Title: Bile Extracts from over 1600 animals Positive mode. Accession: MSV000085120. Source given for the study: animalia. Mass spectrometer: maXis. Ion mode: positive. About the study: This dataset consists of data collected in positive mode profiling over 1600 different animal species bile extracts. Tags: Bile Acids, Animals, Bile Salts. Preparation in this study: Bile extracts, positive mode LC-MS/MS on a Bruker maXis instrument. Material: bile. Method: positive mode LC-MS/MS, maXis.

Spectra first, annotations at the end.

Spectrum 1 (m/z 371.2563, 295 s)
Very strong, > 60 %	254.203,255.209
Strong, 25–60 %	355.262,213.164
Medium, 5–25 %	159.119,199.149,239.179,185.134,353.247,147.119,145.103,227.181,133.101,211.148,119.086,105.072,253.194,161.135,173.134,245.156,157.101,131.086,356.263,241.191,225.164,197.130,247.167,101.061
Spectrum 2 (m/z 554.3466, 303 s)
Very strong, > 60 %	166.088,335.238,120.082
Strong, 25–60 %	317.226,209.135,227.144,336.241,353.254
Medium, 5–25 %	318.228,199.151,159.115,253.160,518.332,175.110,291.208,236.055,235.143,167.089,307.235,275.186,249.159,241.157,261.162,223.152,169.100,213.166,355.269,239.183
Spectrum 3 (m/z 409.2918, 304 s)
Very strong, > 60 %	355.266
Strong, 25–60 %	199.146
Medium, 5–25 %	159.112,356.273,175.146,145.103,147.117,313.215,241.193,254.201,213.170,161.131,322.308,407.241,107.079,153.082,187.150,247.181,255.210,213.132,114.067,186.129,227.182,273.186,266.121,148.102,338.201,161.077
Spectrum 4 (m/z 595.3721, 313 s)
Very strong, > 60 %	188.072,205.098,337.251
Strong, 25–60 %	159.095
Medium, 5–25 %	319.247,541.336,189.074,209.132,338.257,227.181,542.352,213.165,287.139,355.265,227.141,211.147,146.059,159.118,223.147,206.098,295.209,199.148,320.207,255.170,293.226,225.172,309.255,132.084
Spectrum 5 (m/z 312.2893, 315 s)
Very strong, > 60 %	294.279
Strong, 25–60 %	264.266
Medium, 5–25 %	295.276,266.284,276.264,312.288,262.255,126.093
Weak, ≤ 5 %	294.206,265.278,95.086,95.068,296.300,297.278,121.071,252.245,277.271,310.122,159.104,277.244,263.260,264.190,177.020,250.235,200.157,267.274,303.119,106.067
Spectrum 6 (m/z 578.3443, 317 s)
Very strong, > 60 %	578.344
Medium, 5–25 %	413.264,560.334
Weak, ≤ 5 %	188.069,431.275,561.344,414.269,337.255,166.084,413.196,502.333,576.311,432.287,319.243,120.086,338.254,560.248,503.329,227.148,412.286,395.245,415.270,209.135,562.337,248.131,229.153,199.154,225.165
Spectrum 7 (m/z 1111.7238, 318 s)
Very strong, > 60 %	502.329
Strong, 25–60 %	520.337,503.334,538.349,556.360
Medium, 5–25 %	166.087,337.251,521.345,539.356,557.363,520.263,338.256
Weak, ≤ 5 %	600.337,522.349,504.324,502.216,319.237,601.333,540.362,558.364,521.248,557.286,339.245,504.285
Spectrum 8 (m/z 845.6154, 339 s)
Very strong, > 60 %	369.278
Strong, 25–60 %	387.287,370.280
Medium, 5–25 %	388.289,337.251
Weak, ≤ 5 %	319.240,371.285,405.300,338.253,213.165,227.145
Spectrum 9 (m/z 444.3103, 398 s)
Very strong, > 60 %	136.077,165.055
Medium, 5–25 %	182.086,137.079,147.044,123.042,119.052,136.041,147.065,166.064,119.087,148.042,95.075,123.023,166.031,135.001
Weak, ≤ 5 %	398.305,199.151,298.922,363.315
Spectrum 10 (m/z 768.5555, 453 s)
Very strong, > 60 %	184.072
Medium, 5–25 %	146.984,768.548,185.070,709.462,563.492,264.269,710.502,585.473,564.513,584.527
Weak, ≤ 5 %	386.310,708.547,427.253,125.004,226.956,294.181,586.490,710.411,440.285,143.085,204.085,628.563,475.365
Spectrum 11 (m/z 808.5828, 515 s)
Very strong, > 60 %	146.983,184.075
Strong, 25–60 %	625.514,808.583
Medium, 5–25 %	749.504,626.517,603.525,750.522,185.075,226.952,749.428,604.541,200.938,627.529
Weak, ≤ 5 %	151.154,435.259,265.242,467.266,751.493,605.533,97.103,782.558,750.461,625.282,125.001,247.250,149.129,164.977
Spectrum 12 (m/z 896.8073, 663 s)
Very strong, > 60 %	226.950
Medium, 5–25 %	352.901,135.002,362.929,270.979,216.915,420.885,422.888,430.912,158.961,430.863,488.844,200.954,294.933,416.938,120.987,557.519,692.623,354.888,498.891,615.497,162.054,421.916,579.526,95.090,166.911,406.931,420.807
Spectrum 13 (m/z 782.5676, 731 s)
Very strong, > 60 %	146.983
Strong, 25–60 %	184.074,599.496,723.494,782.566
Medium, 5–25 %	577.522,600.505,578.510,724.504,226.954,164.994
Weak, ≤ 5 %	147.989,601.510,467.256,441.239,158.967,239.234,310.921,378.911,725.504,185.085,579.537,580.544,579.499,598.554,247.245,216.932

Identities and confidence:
1 (371.2563): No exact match. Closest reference: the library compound, CC(CCC(=O)O)C1C(O)CC2C3C(O)CC4CC(O)CCC4(C)C3CCC21C ([M+H-2H2O]+ 373.2737), shifted by -2.0157 (-H2). (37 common, 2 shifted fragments) Ion formula C24H35O3+.
Peaks: 101.061 = C5H9O2+; 119.086 = C9H11+; 131.086 = C10H11+; 133.101 = C10H13+; 145.103 = C11H13+; 157.101 = C12H13+; 159.119 = C12H15+; 173.134 = C13H17+ loss of C11H18O3; 185.134 = C14H17+ loss of C10H18O3; 199.149 = C15H19+ loss of C9H16O3; 211.148 = C16H19+ loss of C8H16O3; 213.164 = C16H21+ loss of C8H14O3; 225.164 = C17H21+ loss of C7H14O3; 227.181 = C17H23+ loss of C7H12O3; 239.179 = C18H23+ loss of C6H12O3; 245.156 = C16H21O2+ loss of C8H14O; 247.167 = C16H23O2+ loss of C8H12O; 253.194 = C19H25+ loss of C5H10O3; 255.209 = C19H27+ loss of C5H8O3; 353.247 = C24H33O2+ loss of H2O
2 (554.3466): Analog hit: Phe-gMCA | CC(CCC(=O)NC(Cc1ccccc1)C(=O)O)C1CCC2C3C(O)C(O)C4CC(O)CCC4(C)C3CCC12C | [M+H]+ | delta -2.0157 | -H2. 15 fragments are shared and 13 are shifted. That gives C33H47NO6 ([M+H]+). The scaffold is a hypothesis.
Peaks: 120.082 = C8H10N+; 166.088 = C9H12NO2+; 209.135 = C16H17+; 213.166 = C16H21+; 223.152 = C10H23O5+; 227.144 = C16H19O+; 241.157 = C17H21O+; 253.160 = C18H21O+; 317.226 = C24H29+; 335.238 = C24H31O+
3 (409.2918): Composition C24H41O5+; not identified further.
Peaks: 147.117 = C11H15+; 161.131 = C12H17+; 187.150 = C14H19+; 313.215 = C21H29O2+ loss of C3H12O3; 355.266 = C24H35O2+ loss of 3 H2O
Ranked candidates for C24H40O5 [M+H]+: 23% cholic acid, CC(CCC(=O)O)C1CCC2C3C(O)CC4CC(O)CCC4(C)C3CC(O)C12C; 8% Muricholic acid, CC(CCC(=O)O)C1CCC2C3C(O)C(O)C4CC(O)CCC4(C)C3CCC12C; 3% Cygnocholic acid, CC(CCC(=O)O)C1CC(O)C2C3C(O)CC4CC(O)CCC4(C)C3CCC12C; 3% 3a,7a,14a-(OH)3-5b-cholanic acid, CC(CCC(=O)O)C1CCC2(O)C3C(O)CC4CC(O)CCC4(C)C3CCC12C; 63% something else
4 (595.3721): [M+H]+, C35H50N2O6, CC(CCC(=O)NC(Cc1c[nH]c2ccccc12)C(=O)O)C1CCC2C3C(O)CC4CC(O)CCC4(C)C3CC(O)C12C, Trp-CA [level 2].
Peaks: 146.059 = C9H8NO+; 159.118 = C12H15+; 188.072 = C11H10NO2+; 199.148 = C15H19+; 205.098 = C11H13N2O2+; 206.098 = C15H12N+; 209.132 = C16H17+; 213.165 = C16H21+; 223.147 = C17H19+; 227.181 = C17H23+; 287.139 = C16H19N2O3+; 293.226 = C22H29+; 319.247 = C17H35O5+; 355.265 = C24H35O2+; 542.352 = C32H48NO6+ loss of C3H3N
5 (312.2893): Composition C19H38NO2+; not identified further.
Peaks: 95.086 = C7H11+; 126.093 = C7H12NO+ loss of C12H26O; 262.255 = C18H32N+ loss of CH6O2; 266.284 = C18H36N+ loss of CH2O2; 294.279 = C19H36NO+ loss of H2O; 312.288 = C19H38NO2+ (precursor)
6 (578.3443): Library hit: Phe-CA; C33H49NO6; [M+Na]+; CC(CCC(=O)NC(Cc1ccccc1)C(=O)O)C1CCC2C3C(O)CC4CC(O)CCC4(C)C3CC(O)C12C.
Peaks: 166.084 = C7H13NNaO2+; 188.069 = C9H11NNaO2+; 337.255 = C24H33O+; 413.264 = C24H38NaO4+ loss of C9H11NO2; 432.287 = C27H39NNaO2+ loss of C6H10O4; 560.334 = C33H47NNaO5+ loss of H2O; 578.344 = C33H49NNaO6+ (precursor)
7 (1111.7238): Composition C66H99N2O12+; not identified further.
Peaks: 166.087 = C9H12NO2+; 502.216 = C37H28NO+; 502.329 = C33H44NO3+; 504.324 = C36H42NO+
Ranked candidates for C33H49NO6 [2M+H]+: 30% Phe-CA, CC(CCC(=O)NC(Cc1ccccc1)C(=O)O)C1CCC2C3C(O)CC4CC(O)CCC4(C)C3CC(O)C12C; 3% CC(CCC(=O)N(CC(=O)O)Cc1ccccc1)C1CCC2C3C(O)CC4CC(O)CCC4(C)C3CC(O)C12C (in silico); 67% something else
8 (845.6154): Composition C50H85O10+; not identified further. Class: Steroids and steroid derivatives.
Peaks: 319.240 = C24H31+; 337.251 = C24H33O+; 369.278 = C25H37O2+; 387.287 = C25H39O3+
Ranked candidates for C25H42O5 [2M+H]+: 30% Cholic Acid, Methyl Ester, COC(=O)CCC(C)C1CCC2C3C(O)CC4CC(O)CCC4(C)C3CC(O)C12C; 4% COC(=O)CCC(C)C1CC(O)C2C3C(O)CC4CC(O)CCC4(C)C3CCC12C; 3% COC(=O)CCC(C)C1CCC2C3CCC4(O)CC(O)CCC4(C)C3CC(O)C12C; 63% something else
9 (444.3103): Level 3: C27H41NO4 | [M+H]+ | FA 18:2 amide of tyrosine or isomer. Double-bond position and branching are not determined.
Peaks: 119.087 = C9H11+; 123.042 = C7H7O2+; 136.077 = C8H10NO+; 147.044 = C9H7O2+; 165.055 = C9H9O3+
10 (768.5555): Likely formula C43H78NO8P ([M+H]+, ion C43H79NO8P+). Class: Glycerophospholipids.
Peaks: 146.984 = C4H4O4P+; 184.072 = C5H15NO4P+; 264.269 = C18H34N+; 768.548 = C43H79NO8P+ (precursor)
11 (808.5828): Composition C46H83NO8P+; not identified further.
Peaks: 146.983 = C4H4O4P+; 808.583 = C46H83NO8P+ (precursor)
12 (896.8073): Unknown.
13 (782.5676): Lipid PC 34:1 (C42H82NO8P, [M+Na]+); chains and positions are not fixed.
Peaks: 723.494 = C39H73NaO8P+ loss of C3H9N; 782.566 = C42H82NNaO8P+ (precursor)
